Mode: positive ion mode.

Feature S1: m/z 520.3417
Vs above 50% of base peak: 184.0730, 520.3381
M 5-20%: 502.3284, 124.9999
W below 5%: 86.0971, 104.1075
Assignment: Fragments are those of a lysophosphatidylcholine. Mass fits LPC 18:2, C26H50NO7P, as [M+H]+. Double-bond position and branching are not determined. It comes off at 1.2 min.
Peak assignments: 124.9999 C2H6O4P+ | 184.0730 C5H15NO4P+ | 502.3284 C26H49NO6P+ | 520.3381 C26H51NO7P+ (precursor)

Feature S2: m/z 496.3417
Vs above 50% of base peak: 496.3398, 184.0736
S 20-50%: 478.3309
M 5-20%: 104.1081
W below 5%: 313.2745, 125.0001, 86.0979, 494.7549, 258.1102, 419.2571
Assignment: Lipid: LPC 16:0 (C24H50NO7P, [M+H]+). It comes off at 1.8 min.
Peak assignments: 104.1081 C5H14NO+ | 125.0001 C2H6O4P+ | 184.0736 C5H15NO4P+ | 313.2745 C19H37O3+ | 478.3309 C24H49NO6P+ | 496.3398 C24H51NO7P+ (precursor)

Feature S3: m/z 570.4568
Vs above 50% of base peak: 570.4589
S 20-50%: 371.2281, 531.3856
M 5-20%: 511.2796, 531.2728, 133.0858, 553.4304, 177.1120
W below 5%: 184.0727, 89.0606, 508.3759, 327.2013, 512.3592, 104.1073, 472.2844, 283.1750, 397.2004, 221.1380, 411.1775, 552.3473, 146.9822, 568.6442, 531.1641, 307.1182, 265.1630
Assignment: Ion C29H64NO9+, likely [M+NH4]+ of C29H60O9; structure open. It comes off at 2.1 min.
Chance of each structure for C29H60O9 [M+NH4]+: CCCCCCCCCCCC(C)OCCOCCOCCOCCOCCOCCOCCOCCO, p=0.20 | CC(C)CCCCCCCCCCOCCOCCOCCOCCOCCOCCOCCOCCO, p=0.05 | CCCCCCCCCCCCCOCCOCCOCCOCCOCCOCCOCCOCCO, p=0.05 | not listed, p=0.70
Peak assignments: 89.0606 C4H9O2+ | 133.0858 C6H13O3+ | 177.1120 C8H17O4+ | 221.1380 C10H21O5+ | 283.1750 C12H27O7+ | 327.2013 C14H31O8+ | 371.2281 C16H35O9+ | 553.4304 C29H61O9+ | 570.4589 C29H64NO9+ (precursor)

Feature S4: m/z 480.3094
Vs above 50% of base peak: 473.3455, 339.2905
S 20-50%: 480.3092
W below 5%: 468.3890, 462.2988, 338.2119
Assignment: Lipid: LPE 18:1 (C23H46NO7P, [M+H]+). It comes off at 1.8 min.
Peak assignments: 339.2905 C21H39O3+ | 480.3092 C23H47NO7P+ (precursor)

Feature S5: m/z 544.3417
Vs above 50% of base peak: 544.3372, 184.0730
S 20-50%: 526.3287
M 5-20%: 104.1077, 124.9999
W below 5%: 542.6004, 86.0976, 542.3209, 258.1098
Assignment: Level 3: LPC 20:4 | C28H50NO7P | [M+H]+. It comes off at 1.2 min.
Peak assignments: 86.0976 C5H12N+ | 104.1077 C5H14NO+ | 124.9999 C2H6O4P+ | 184.0730 C5H15NO4P+ | 526.3287 C28H49NO6P+ | 544.3372 C28H51NO7P+ (precursor)

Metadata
Source: Mus musculus
Preparation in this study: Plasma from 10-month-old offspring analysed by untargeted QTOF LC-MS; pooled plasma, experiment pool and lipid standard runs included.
Treatment: maternal control diet, no BPA
Material: plasma
Time: 10 months
Data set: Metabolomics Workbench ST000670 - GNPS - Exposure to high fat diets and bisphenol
